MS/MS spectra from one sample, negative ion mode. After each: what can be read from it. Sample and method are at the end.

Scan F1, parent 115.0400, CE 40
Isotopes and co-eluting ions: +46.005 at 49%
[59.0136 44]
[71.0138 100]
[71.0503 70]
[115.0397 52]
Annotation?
Assigned ions: 71.0503 C4H7O-, 71.0138 C3H3O2-, 59.0136 C2H3O2-. C5H7O3-; most likely C5H8O3 as [M-H]-. No structure assigned. RT 16.2 min.
Chance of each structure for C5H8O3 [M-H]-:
  5-oxopentanoate, O=CCCCC(=O)O (0.22)
  not listed (0.78)

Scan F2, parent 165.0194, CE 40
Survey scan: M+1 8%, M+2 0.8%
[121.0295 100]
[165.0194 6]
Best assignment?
C8H5O4-; most likely C8H6O4 as [M-H]-. No structure assigned. RT 16.2 min.
Chance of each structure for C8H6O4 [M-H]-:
  Terephthalic acid, O=C(O)c1ccc(C(=O)O)cc1 (0.48)
  not listed (0.52)

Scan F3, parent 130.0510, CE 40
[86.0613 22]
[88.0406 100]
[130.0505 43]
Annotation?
The ion is C5H8NO3-. Class: Carboxylic acids and derivatives. RT 16.2 min.

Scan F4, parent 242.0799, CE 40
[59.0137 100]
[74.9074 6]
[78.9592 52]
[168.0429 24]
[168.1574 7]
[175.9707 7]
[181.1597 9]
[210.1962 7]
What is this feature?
Fragments: 78.9592 O3P-, 59.0137 C2H3O2-. The ion is C7H17NO6P-. RT 16.2 min.

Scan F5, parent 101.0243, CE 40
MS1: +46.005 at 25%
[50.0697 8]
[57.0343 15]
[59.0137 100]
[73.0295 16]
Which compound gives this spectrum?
C4H5O3-; most likely C4H6O3 as [M-H]-. No structure assigned. RT 16.2 min.
Chance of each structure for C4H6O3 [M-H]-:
  Acetic anhydride, CC(=O)OC(C)=O (0.20)
  3,4-dihydroxybut-3-en-2-one, CC(=O)C(O)=CO (0.17)
  Methyl pyruvate, COC(=O)C(C)=O (0.04)
  not listed (0.59)

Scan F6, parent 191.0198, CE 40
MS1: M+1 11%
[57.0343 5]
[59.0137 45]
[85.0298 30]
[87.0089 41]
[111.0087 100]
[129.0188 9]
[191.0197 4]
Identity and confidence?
Neutral formula C6H8O7 ([M-H]-); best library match Citric acid, SMILES O=C(O)CC(O)(CC(=O)O)C(=O)O. Class: Organic acids and derivatives / Carboxylic acids and derivatives. RT 16.3 min.

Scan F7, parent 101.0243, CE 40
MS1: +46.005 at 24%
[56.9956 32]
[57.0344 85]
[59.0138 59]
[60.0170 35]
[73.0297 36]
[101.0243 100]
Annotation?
C4H5O3-; most likely C4H6O3 as [M-H]-. No structure assigned. RT 16.3 min.
Chance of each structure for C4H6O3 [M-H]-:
  2-Oxobutyric acid, CCC(=O)C(=O)O (0.04)
  3-hydroxybut-2-enoic acid, CC(O)=CC(=O)O (0.04)
  Methylmalonic acid semialdehyde, CC(C=O)C(=O)O (0.04)
  not listed (0.88)

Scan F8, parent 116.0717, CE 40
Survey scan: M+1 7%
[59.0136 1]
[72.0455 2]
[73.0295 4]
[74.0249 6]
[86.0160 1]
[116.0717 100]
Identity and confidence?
The ion is C5H10NO2-. RT 16.3 min.

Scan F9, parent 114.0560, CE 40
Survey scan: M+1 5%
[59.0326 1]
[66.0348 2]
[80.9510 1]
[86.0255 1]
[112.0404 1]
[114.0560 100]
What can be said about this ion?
C5H8NO2-; most likely C5H9NO2 as [M-H]-. No structure assigned. RT 16.3 min.
Chance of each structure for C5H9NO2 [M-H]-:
  Proline, O=C(O)C1CCCN1 (0.36)
  not listed (0.64)

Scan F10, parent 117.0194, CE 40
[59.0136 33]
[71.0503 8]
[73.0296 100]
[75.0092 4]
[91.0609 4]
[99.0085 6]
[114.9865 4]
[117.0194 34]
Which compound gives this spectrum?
The ion is C4H5O4-. RT 16.3 min.

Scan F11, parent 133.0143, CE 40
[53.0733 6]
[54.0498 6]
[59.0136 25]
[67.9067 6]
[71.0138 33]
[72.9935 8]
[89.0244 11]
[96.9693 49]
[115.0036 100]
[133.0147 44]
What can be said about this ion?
The ion is C4H5O5-. RT 16.4 min.

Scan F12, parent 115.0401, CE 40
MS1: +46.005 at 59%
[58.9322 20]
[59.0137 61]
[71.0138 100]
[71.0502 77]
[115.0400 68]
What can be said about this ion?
C5H7O3-; most likely C5H8O3 as [M-H]-. No structure assigned. RT 16.4 min.
Chance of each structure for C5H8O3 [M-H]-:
  5-oxopentanoate, O=CCCCC(=O)O (0.22)
  not listed (0.78)

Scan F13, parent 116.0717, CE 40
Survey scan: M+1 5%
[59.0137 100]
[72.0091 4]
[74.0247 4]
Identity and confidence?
Fragments: 74.0247 C2H4NO2-, 59.0137 C2H3O2-. The ion is C5H10NO2-. RT 16.4 min.

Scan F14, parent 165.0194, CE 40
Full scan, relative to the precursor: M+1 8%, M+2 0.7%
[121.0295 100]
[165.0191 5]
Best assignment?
C8H5O4-; most likely C8H6O4 as [M-H]-. No structure assigned. RT 16.4 min.
Chance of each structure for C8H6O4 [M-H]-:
  Terephthalic acid, O=C(O)c1ccc(C(=O)O)cc1 (0.48)
  not listed (0.52)

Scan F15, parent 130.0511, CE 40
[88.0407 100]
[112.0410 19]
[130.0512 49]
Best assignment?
The ion is C5H8NO3-. Class: Carboxylic acids and derivatives. RT 16.4 min.

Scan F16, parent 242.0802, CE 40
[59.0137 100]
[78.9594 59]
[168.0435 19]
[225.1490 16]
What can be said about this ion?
Main product ions: 168.0435 C4H11NO4P-, 78.9594 O3P-, 59.0137 C2H3O2-. The ion is C7H17NO6P-. RT 16.4 min.

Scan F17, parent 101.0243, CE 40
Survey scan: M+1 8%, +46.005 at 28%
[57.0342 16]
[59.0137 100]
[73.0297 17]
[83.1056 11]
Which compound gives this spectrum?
Fragment formulas: 73.0297 C3H5O2-, 59.0137 C2H3O2-. C4H5O3-; most likely C4H6O3 as [M-H]-. No structure assigned. RT 16.4 min.
Chance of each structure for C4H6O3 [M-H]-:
  Acetic anhydride, CC(=O)OC(C)=O (0.20)
  3,4-dihydroxybut-3-en-2-one, CC(=O)C(O)=CO (0.17)
  Methyl pyruvate, COC(=O)C(C)=O (0.04)
  not listed (0.59)

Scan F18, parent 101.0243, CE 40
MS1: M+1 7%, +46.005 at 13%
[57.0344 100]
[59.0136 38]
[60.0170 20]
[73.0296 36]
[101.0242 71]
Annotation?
C4H5O3-; most likely C4H6O3 as [M-H]-. No structure assigned. RT 16.5 min.
Chance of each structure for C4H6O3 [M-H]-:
  2-Oxobutyric acid, CCC(=O)C(=O)O (0.04)
  3-hydroxybut-2-enoic acid, CC(O)=CC(=O)O (0.04)
  Methylmalonic acid semialdehyde, CC(C=O)C(=O)O (0.04)
  not listed (0.88)

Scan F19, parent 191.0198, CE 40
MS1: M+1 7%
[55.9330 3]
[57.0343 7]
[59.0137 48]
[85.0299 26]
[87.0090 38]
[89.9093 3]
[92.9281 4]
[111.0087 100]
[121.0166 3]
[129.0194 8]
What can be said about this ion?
Fragment formulas: 111.0087 C5H3O3-, 87.0090 C3H3O3-, 85.0299 C4H5O2-, 59.0137 C2H3O2-. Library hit: Citric acid; C6H8O7; [M-H]-; O=C(O)CC(O)(CC(=O)O)C(=O)O. (Carboxylic acids and derivatives). RT 16.5 min.

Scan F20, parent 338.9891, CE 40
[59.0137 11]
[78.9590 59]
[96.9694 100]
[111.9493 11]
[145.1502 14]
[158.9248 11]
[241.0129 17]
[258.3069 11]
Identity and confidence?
C6H13O12P2-; most likely C6H14O12P2 as [M-H]-. No structure assigned. Class: Organooxygen compounds. RT 16.5 min.
Chance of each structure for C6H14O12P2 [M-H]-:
  Fosfructose, O=P(O)(O)OCC1OC(O)(COP(=O)(O)O)C(O)C1O (0.30)
  1,6-di-O-phosphono-fructose, O=C(COP(=O)(O)O)C(O)C(O)C(O)COP(=O)(O)O (0.14)
  Fructose 2,6-bisphosphate, O=P(O)(O)OCC1OC(CO)(OP(=O)(O)O)C(O)C1O (0.13)
  not listed (0.43)

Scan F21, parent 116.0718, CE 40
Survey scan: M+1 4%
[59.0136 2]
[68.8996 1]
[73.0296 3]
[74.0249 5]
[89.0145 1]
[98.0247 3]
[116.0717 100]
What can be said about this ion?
Main product ions: 74.0249 C2H4NO2-, 73.0296 C3H5O2-, 59.0136 C2H3O2-. The ion is C5H10NO2-. Class: Carboxylic acids and derivatives. RT 16.5 min.

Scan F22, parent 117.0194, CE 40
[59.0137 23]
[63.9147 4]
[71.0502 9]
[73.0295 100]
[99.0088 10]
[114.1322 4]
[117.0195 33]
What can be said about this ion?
The ion is C4H5O4-. RT 16.5 min.

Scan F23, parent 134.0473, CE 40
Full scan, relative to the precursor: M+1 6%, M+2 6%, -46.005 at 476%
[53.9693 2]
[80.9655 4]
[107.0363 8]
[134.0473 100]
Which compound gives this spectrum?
The ion is C5H4N5-. RT 16.6 min.

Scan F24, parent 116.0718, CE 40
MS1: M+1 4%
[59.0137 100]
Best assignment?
The ion is C5H10NO2-. RT 16.6 min.

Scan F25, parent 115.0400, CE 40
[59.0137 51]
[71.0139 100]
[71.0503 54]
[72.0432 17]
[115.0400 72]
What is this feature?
Fragment formulas: 71.0503 C4H7O-, 71.0139 C3H3O2-, 59.0137 C2H3O2-. C5H7O3-; most likely C5H8O3 as [M-H]-. No structure assigned. RT 16.6 min.
Chance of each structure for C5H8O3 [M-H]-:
  5-oxopentanoate, O=CCCCC(=O)O (0.22)
  not listed (0.78)

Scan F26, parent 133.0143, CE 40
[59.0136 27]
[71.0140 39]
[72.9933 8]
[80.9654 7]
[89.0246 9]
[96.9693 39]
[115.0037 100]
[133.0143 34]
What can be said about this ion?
The ion is C4H5O5-. RT 16.6 min.

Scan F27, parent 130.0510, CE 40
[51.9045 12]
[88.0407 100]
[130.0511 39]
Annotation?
The ion is C5H8NO3-. RT 16.6 min.

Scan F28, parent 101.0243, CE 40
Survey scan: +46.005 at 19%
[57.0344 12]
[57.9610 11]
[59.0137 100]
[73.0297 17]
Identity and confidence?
Assigned ions: 73.0297 C3H5O2-, 59.0137 C2H3O2-. C4H5O3-; most likely C4H6O3 as [M-H]-. No structure assigned. RT 16.6 min.
Chance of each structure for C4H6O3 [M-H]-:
  Acetic anhydride, CC(=O)OC(C)=O (0.20)
  3,4-dihydroxybut-3-en-2-one, CC(=O)C(O)=CO (0.17)
  Methyl pyruvate, COC(=O)C(C)=O (0.04)
  not listed (0.59)

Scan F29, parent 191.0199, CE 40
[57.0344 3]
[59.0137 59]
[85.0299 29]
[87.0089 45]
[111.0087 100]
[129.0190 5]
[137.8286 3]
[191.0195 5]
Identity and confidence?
Marker ions: 59.0137 acetate or sugar cross-ring ion. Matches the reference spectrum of Citric acid. Formula C6H8O7, ion [M-H]-, structure O=C(O)CC(O)(CC(=O)O)C(=O)O. Belongs to Carboxylic acids and derivatives. RT 16.7 min.

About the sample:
Organism or sample type: Homo sapiens
Acquired on: Thermo Q Exactive Plus Orbitrap
Run details: clinical group: glioblastoma; material: peripheral blood myeloid cells; chromatography: HILIC; Water''s Xbridge amide (100 x 3mm, 3.5 um); treatment: PBMC
Title: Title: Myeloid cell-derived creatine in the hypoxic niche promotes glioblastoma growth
